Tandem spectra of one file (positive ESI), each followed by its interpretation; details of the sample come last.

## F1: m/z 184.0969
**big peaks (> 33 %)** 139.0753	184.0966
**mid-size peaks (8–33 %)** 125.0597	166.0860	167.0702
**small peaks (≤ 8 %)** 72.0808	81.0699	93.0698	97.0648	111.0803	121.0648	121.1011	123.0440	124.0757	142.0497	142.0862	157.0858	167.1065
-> C9H14NO3+; most likely C9H13NO3 as [M+H]+. No structure assigned. Eluted at 228 s.
Assigned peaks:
- 72.0808 = C4H10N+
- 81.0699 = C6H9+
- 93.0698 = C7H9+ loss of C2H5NO3
- 97.0648 = C6H9O+ loss of C3H5NO2
- 111.0803 = C7H11O+ loss of C2H3NO2
- 121.0648 = C8H9O+ loss of CH5NO2
- 123.0440 = C7H7O2+ loss of C2H7NO
- 124.0757 = C7H10NO+ loss of C2H4O2
- 125.0597 = C7H9O2+ loss of C2H5NO
- 139.0753 = C8H11O2+ loss of CH3NO
- 142.0497 = C6H8NO3+ loss of C3H6
- 142.0862 = C7H12NO2+ loss of C2H2O
- 157.0858 = C8H13O3+ loss of HCN
- 166.0860 = C9H12NO2+ loss of H2O
- 167.0702 = C9H11O3+ loss of NH3
- 184.0966 = C9H14NO3+ precursor
Candidates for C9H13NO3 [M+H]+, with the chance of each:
- 3-Aipta, CC(=O)C1=C(O)C(C(C)C)NC1=O, p=0.15
- not listed, p=0.85

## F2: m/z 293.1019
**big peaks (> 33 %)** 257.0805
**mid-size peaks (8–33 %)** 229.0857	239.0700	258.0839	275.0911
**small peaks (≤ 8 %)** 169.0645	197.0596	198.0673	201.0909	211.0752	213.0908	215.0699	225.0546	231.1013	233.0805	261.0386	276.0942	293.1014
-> Neutral formula C15H16O6 ([M+H]+); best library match Altenuene, SMILES COc1cc(O)c2c(c1)C1=CC(O)C(O)CC1(C)OC2=O. Eluted at 229 s.
Assigned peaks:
- 169.0645 = C12H9O+
- 197.0596 = C13H9O2+ loss of C2H8O4
- 201.0909 = C13H13O2+ loss of C2H4O4
- 211.0752 = C14H11O2+ loss of CH6O4
- 213.0908 = C14H13O2+ loss of CH4O4
- 215.0699 = C13H11O3+ loss of C2H6O3
- 225.0546 = C14H9O3+ loss of CH8O3
- 229.0857 = C14H13O3+ loss of CH2O2 + H2O
- 231.1013 = C14H15O3+ loss of CH2O3
- 239.0700 = C15H11O3+ loss of 3 H2O
- 257.0805 = C15H13O4+ loss of 2 H2O
- 275.0911 = C15H15O5+ loss of H2O
- 293.1014 = C15H17O6+ precursor

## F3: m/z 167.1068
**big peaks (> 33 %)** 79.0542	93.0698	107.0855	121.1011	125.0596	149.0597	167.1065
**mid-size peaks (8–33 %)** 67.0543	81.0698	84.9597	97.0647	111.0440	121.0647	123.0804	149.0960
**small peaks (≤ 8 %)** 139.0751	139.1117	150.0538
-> C10H15O2+; most likely C10H14O2 as [M+H]+. No structure assigned. Eluted at 214 s.
Assigned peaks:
- 67.0543 = C5H7+
- 79.0542 = C6H7+ loss of C4H8O2
- 81.0698 = C6H9+ loss of C4H6O2
- 93.0698 = C7H9+ loss of C3H6O2
- 97.0647 = C6H9O+ loss of C4H6O
- 107.0855 = C8H11+ loss of C2H4O2
- 111.0440 = C6H7O2+ loss of C4H8
- 121.0647 = C8H9O+ loss of C2H6O
- 123.0804 = C8H11O+ loss of C2H4O
- 125.0596 = C7H9O2+ loss of C3H6
- 139.0751 = C8H11O2+ loss of C2H4
- 139.1117 = C9H15O+ loss of CO
- 149.0960 = C10H13O+ loss of H2O
- 167.1065 = C10H15O2+ precursor

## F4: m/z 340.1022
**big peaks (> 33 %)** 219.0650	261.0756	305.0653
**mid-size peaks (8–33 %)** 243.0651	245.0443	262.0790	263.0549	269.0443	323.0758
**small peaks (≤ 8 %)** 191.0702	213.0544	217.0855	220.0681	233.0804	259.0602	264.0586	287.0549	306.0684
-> The ion is C15H18NO8+. Eluted at 211 s.
Assigned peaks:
- 191.0702 = C11H11O3+
- 213.0544 = C13H9O3+
- 217.0855 = C13H13O3+
- 219.0650 = C12H11O4+
- 243.0651 = C14H11O4+ loss of CH7NO4
- 245.0443 = C13H9O5+ loss of C2H9NO3
- 261.0756 = C14H13O5+ loss of CH5NO3
- 263.0549 = C13H11O6+ loss of C2H7NO2
- 269.0443 = C15H9O5+ loss of H9NO3
- 287.0549 = C15H11O6+ loss of 2 H2O + NH3
- 305.0653 = C15H13O7+ loss of H2O + NH3
- 323.0758 = C15H15O8+ loss of NH3

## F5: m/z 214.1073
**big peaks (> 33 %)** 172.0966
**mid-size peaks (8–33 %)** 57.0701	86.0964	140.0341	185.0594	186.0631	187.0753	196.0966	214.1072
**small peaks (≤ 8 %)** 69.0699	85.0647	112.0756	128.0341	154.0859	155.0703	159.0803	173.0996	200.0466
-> C10H16NO4+; most likely C10H15NO4 as [M+H]+. No structure assigned. Eluted at 216 s.
Assigned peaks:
- 57.0701 = C4H9+
- 69.0699 = C5H9+
- 85.0647 = C5H9O+
- 86.0964 = C5H12N+
- 112.0756 = C6H10NO+
- 128.0341 = C5H6NO3+ loss of C5H10O
- 140.0341 = C6H6NO3+ loss of C4H10O
- 154.0859 = C8H12NO2+ loss of C2H4O2
- 155.0703 = C8H11O3+ loss of C2H5NO
- 172.0966 = C8H14NO3+ loss of C2H2O
- 196.0966 = C10H14NO3+ loss of H2O
- 214.1072 = C10H16NO4+ precursor

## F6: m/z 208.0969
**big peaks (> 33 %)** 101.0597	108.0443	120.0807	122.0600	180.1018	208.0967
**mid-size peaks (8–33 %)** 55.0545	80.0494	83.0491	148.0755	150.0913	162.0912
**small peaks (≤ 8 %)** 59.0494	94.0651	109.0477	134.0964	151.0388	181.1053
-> The ion is C11H14NO3+. Eluted at 222 s.
Assigned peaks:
- 55.0545 = C4H7+
- 59.0494 = C3H7O+
- 80.0494 = C5H6N+
- 83.0491 = C5H7O+
- 94.0651 = C6H8N+
- 101.0597 = C5H9O2+
- 108.0443 = C6H6NO+
- 120.0807 = C8H10N+ loss of C3H4O3
- 122.0600 = C7H8NO+ loss of C4H6O2
- 134.0964 = C9H12N+ loss of C2H2O3
- 148.0755 = C9H10NO+ loss of C2H4O2
- 150.0913 = C9H12NO+ loss of C2H2O2
- 162.0912 = C10H12NO+ loss of CH2O2
- 180.1018 = C10H14NO2+ loss of CO
- 208.0967 = C11H14NO3+ precursor

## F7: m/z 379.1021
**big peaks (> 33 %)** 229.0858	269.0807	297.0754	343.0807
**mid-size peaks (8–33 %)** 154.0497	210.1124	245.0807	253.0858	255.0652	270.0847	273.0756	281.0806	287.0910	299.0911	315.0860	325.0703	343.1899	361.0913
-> The ion is C18H19O9+. Eluted at 229 s.
Assigned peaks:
- 229.0858 = C14H13O3+
- 245.0807 = C14H13O4+
- 253.0858 = C16H13O3+
- 255.0652 = C15H11O4+
- 269.0807 = C16H13O4+
- 273.0756 = C15H13O5+
- 281.0806 = C17H13O4+ loss of CH6O5
- 287.0910 = C16H15O5+ loss of C2H4O4
- 297.0754 = C17H13O5+ loss of CH6O4
- 299.0911 = C17H15O5+ loss of CH4O4
- 315.0860 = C17H15O6+ loss of CH2O2 + H2O
- 325.0703 = C18H13O6+ loss of 3 H2O
- 343.0807 = C18H15O7+ loss of 2 H2O
- 361.0913 = C18H17O8+ loss of H2O

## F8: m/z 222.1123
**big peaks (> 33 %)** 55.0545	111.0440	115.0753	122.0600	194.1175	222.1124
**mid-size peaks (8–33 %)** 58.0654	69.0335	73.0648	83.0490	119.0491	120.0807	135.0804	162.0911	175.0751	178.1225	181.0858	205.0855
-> The ion is C12H16NO3+. Eluted at 223 s.
Assigned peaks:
- 55.0545 = C4H7+
- 58.0654 = C3H8N+
- 69.0335 = C4H5O+
- 73.0648 = C4H9O+
- 83.0490 = C5H7O+
- 111.0440 = C6H7O2+
- 115.0753 = C6H11O2+
- 119.0491 = C8H7O+
- 120.0807 = C8H10N+
- 122.0600 = C7H8NO+
- 135.0804 = C9H11O+ loss of C3H5NO2
- 162.0911 = C10H12NO+ loss of C2H4O2
- 175.0751 = C11H11O2+ loss of CH5NO
- 178.1225 = C11H16NO+ loss of CO2
- 181.0858 = C10H13O3+ loss of C2H3N
- 194.1175 = C11H16NO2+ loss of CO
- 205.0855 = C12H13O3+ loss of NH3
- 222.1124 = C12H16NO3+ precursor

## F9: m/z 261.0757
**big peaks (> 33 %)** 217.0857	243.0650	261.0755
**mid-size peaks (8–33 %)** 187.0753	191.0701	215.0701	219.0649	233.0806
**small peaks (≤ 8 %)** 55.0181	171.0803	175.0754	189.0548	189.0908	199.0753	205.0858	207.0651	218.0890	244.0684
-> The ion is C14H13O5+. Eluted at 217 s.
Assigned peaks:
- 187.0753 = C12H11O2+ loss of C2H2O3
- 189.0908 = C12H13O2+ loss of C2O3
- 191.0701 = C11H11O3+ loss of C3H2O2
- 199.0753 = C13H11O2+ loss of CH2O3
- 205.0858 = C12H13O3+ loss of C2O2
- 215.0701 = C13H11O3+ loss of CH2O2
- 217.0857 = C13H13O3+ loss of CO2
- 219.0649 = C12H11O4+ loss of C2H2O
- 233.0806 = C13H13O4+ loss of CO
- 243.0650 = C14H11O4+ loss of H2O
- 261.0755 = C14H13O5+ precursor

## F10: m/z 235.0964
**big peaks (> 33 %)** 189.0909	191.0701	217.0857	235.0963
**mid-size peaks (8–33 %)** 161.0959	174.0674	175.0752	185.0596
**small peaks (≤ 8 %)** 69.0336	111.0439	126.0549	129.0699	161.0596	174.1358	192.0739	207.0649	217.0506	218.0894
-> C13H15O4+; most likely C13H14O4 as [M+H]+. No structure assigned. Eluted at 231 s.
Assigned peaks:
- 69.0336 = C4H5O+
- 161.0959 = C11H13O+ loss of C2H2O3
- 174.0674 = C11H10O2+•
- 175.0752 = C11H11O2+ loss of C2H4O2
- 185.0596 = C12H9O2+ loss of CH6O2
- 189.0909 = C12H13O2+ loss of CH2O2
- 191.0701 = C11H11O3+ loss of C2H4O
- 217.0857 = C13H13O3+ loss of H2O
- 235.0963 = C13H15O4+ precursor

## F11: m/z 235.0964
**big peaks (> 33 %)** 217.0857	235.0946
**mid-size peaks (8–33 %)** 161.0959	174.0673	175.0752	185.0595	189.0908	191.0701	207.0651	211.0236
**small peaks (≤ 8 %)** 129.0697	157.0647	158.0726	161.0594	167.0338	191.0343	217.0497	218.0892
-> C13H15O4+; most likely C13H14O4 as [M+H]+. No structure assigned. Eluted at 220 s.
Assigned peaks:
- 161.0594 = C10H9O2+ loss of C3H6O2
- 161.0959 = C11H13O+ loss of C2H2O3
- 167.0338 = C8H7O4+ loss of C5H8
- 174.0673 = C11H10O2+•
- 175.0752 = C11H11O2+ loss of C2H4O2
- 185.0595 = C12H9O2+ loss of CH6O2
- 189.0908 = C12H13O2+ loss of CH2O2
- 191.0701 = C11H11O3+ loss of C2H4O
- 207.0651 = C11H11O4+ loss of C2H4
- 217.0857 = C13H13O3+ loss of H2O
- 235.0946 = C13H15O4+ precursor

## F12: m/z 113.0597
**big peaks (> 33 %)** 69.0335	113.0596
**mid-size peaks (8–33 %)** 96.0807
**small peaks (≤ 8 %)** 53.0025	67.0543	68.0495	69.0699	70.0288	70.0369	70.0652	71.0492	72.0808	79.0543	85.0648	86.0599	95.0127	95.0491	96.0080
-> The ion is C6H9O2+. Eluted at 216 s.
Assigned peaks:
- 67.0543 = C5H7+ loss of CH2O2
- 69.0335 = C4H5O+ loss of C2H4O
- 69.0699 = C5H9+ loss of CO2
- 71.0492 = C4H7O+ loss of C2H2O
- 95.0491 = C6H7O+ loss of H2O
- 113.0596 = C6H9O2+ precursor
Candidates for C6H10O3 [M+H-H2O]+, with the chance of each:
- (Hydroxyethyl)methacrylate, C=C(C)C(=O)OCCO, p=0.39
- not listed, p=0.61

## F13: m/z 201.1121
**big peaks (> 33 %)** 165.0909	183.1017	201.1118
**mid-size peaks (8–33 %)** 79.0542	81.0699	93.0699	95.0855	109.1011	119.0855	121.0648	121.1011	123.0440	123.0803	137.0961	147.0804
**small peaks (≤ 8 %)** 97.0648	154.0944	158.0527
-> The ion is C10H17O4+. Eluted at 221 s.
Assigned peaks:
- 79.0542 = C6H7+
- 81.0699 = C6H9+
- 93.0699 = C7H9+
- 95.0855 = C7H11+
- 97.0648 = C6H9O+
- 109.1011 = C8H13+ loss of C2H4O4
- 119.0855 = C9H11+ loss of CH6O4
- 121.0648 = C8H9O+ loss of C2H8O3
- 123.0440 = C7H7O2+ loss of C3H10O2
- 123.0803 = C8H11O+ loss of C2H6O3
- 137.0961 = C9H13O+ loss of CH2O2 + H2O
- 147.0804 = C10H11O+ loss of 3 H2O
- 165.0909 = C10H13O2+ loss of 2 H2O
- 183.1017 = C10H15O3+ loss of H2O
- 201.1118 = C10H17O4+ precursor

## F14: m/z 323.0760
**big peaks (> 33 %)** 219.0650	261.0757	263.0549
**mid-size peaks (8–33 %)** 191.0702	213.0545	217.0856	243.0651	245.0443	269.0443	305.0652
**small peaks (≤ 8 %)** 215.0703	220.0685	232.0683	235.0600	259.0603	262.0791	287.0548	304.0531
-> C15H15O8+; most likely C15H14O8 as [M+H]+. No structure assigned. Eluted at 222 s.
Assigned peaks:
- 191.0702 = C11H11O3+
- 213.0545 = C13H9O3+
- 215.0703 = C13H11O3+
- 217.0856 = C13H13O3+
- 219.0650 = C12H11O4+
- 235.0600 = C12H11O5+ loss of C3H4O3
- 243.0651 = C14H11O4+ loss of CH4O4
- 245.0443 = C13H9O5+ loss of C2H6O3
- 259.0603 = C14H11O5+ loss of CH2O2 + H2O
- 261.0757 = C14H13O5+ loss of CH2O3
- 263.0549 = C13H11O6+ loss of C2H4O2
- 269.0443 = C15H9O5+ loss of 3 H2O
- 287.0548 = C15H11O6+ loss of 2 H2O
- 305.0652 = C15H13O7+ loss of H2O
Candidates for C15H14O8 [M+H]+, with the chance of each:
- COc1cc(O)c(C(=O)O)c(C2=CC(=O)OC2(C)CC(=O)O)c1, p=0.32
- COc1cc(O)c2c(c1)C1(CC(=O)O)OC(=O)CC1(C)OC2=O, p=0.08
- COc1cc(O)c2c(c1)C(=CC(=O)O)C(C)(CC(=O)O)OC2=O, p=0.06
- not listed, p=0.54

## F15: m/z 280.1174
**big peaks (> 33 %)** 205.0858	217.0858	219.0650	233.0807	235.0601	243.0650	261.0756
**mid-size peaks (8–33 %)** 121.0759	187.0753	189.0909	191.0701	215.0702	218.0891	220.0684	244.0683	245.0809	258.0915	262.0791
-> C14H18NO5+; most likely C14H14O5 as [M+NH4]+. No structure assigned. Eluted at 224 s.
Assigned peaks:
- 187.0753 = C12H11O2+ loss of C2H7NO3
- 189.0909 = C12H13O2+ loss of C2H5NO3
- 191.0701 = C11H11O3+ loss of C3H7NO2
- 205.0858 = C12H13O3+ loss of C2H5NO2
- 215.0702 = C13H11O3+ loss of CH7NO2
- 217.0858 = C13H13O3+ loss of CH5NO2
- 219.0650 = C12H11O4+ loss of C2H7NO
- 233.0807 = C13H13O4+ loss of CH5NO
- 235.0601 = C12H11O5+ loss of C2H7N
- 245.0809 = C14H13O4+ loss of H2O + NH3

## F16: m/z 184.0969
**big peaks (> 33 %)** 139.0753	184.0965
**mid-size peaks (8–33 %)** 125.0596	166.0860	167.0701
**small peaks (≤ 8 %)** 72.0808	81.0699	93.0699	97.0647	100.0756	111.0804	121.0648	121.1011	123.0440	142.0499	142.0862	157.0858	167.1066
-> The ion is C9H14NO3+. Eluted at 217 s.
Assigned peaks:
- 72.0808 = C4H10N+
- 81.0699 = C6H9+
- 93.0699 = C7H9+ loss of C2H5NO3
- 97.0647 = C6H9O+ loss of C3H5NO2
- 100.0756 = C5H10NO+ loss of C4H4O2
- 111.0804 = C7H11O+ loss of C2H3NO2
- 121.0648 = C8H9O+ loss of CH5NO2
- 123.0440 = C7H7O2+ loss of C2H7NO
- 125.0596 = C7H9O2+ loss of C2H5NO
- 139.0753 = C8H11O2+ loss of CH3NO
- 142.0499 = C6H8NO3+ loss of C3H6
- 142.0862 = C7H12NO2+ loss of C2H2O
- 157.0858 = C8H13O3+ loss of HCN
- 166.0860 = C9H12NO2+ loss of H2O
- 167.0701 = C9H11O3+ loss of NH3
- 184.0965 = C9H14NO3+ precursor

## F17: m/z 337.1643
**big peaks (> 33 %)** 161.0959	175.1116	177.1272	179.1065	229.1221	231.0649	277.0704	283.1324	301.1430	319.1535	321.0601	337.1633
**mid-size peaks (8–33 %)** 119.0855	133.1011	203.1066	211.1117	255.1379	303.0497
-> C18H25O6+; most likely C18H24O6 as [M+H]+. No structure assigned. Eluted at 225 s.
Assigned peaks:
- 119.0855 = C9H11+
- 133.1011 = C10H13+
- 161.0959 = C11H13O+
- 175.1116 = C12H15O+
- 177.1272 = C12H17O+
- 179.1065 = C11H15O2+
- 203.1066 = C13H15O2+
- 211.1117 = C15H15O+
- 229.1221 = C15H17O2+
- 255.1379 = C17H19O2+ loss of CH6O4
- 283.1324 = C18H19O3+ loss of 3 H2O
- 301.1430 = C18H21O4+ loss of 2 H2O
- 319.1535 = C18H23O5+ loss of H2O
- 337.1633 = C18H25O6+ precursor

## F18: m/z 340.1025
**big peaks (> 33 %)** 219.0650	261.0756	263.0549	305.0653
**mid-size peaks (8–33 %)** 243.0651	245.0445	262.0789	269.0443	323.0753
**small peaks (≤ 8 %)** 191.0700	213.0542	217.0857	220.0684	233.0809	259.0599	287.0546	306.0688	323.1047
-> The ion is C15H18NO8+. Eluted at 222 s.
Assigned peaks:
- 191.0700 = C11H11O3+
- 213.0542 = C13H9O3+
- 217.0857 = C13H13O3+
- 219.0650 = C12H11O4+
- 243.0651 = C14H11O4+ loss of CH7NO4
- 245.0445 = C13H9O5+ loss of C2H9NO3
- 261.0756 = C14H13O5+ loss of CH5NO3
- 263.0549 = C13H11O6+ loss of C2H7NO2
- 269.0443 = C15H9O5+ loss of H9NO3
- 287.0546 = C15H11O6+ loss of 2 H2O + NH3
- 305.0653 = C15H13O7+ loss of H2O + NH3
- 323.0753 = C15H15O8+ loss of NH3

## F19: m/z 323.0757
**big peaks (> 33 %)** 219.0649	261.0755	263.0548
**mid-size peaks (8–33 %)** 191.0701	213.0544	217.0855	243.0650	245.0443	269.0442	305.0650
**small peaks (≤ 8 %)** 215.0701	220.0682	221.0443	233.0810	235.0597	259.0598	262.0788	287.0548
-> The ion is C15H15O8+. Eluted at 212 s.
Assigned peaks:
- 191.0701 = C11H11O3+
- 213.0544 = C13H9O3+
- 215.0701 = C13H11O3+
- 217.0855 = C13H13O3+
- 219.0649 = C12H11O4+
- 233.0810 = C13H13O4+ loss of C2H2O4
- 235.0597 = C12H11O5+ loss of C3H4O3
- 243.0650 = C14H11O4+ loss of CH4O4
- 245.0443 = C13H9O5+ loss of C2H6O3
- 259.0598 = C14H11O5+ loss of CH2O2 + H2O
- 261.0755 = C14H13O5+ loss of CH2O3
- 263.0548 = C13H11O6+ loss of C2H4O2
- 269.0442 = C15H9O5+ loss of 3 H2O
- 287.0548 = C15H11O6+ loss of 2 H2O
- 305.0650 = C15H13O7+ loss of H2O

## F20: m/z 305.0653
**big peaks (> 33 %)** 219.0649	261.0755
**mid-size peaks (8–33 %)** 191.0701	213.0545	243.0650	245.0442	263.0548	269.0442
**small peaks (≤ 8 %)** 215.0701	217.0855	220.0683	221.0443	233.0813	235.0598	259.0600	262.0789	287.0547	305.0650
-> The ion is C15H13O7+. Eluted at 213 s.
Assigned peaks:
- 191.0701 = C11H11O3+
- 213.0545 = C13H9O3+ loss of C2H4O4
- 215.0701 = C13H11O3+ loss of C2H2O4
- 217.0855 = C13H13O3+ loss of C2O4
- 219.0649 = C12H11O4+ loss of C3H2O3
- 221.0443 = C11H9O5+ loss of C4H4O2
- 235.0598 = C12H11O5+ loss of C3H2O2
- 243.0650 = C14H11O4+ loss of CH2O3
- 245.0442 = C13H9O5+ loss of C2H4O2
- 259.0600 = C14H11O5+ loss of CH2O2
- 261.0755 = C14H13O5+ loss of CO2
- 263.0548 = C13H11O6+ loss of C2H2O
- 269.0442 = C15H9O5+ loss of 2 H2O
- 287.0547 = C15H11O6+ loss of H2O
- 305.0650 = C15H13O7+ precursor

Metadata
Species: Alternaria
Mass spectrometer: Q Exactive
Preparation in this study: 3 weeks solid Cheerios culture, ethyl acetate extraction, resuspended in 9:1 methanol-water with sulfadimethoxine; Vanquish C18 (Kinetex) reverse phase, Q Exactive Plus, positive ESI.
Extract: ethyl acetate
Material: fungal culture extract
Time: 3 weeks
Method: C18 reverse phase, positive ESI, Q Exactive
Project: Chemical and Genetic Fungal Diversity
Repository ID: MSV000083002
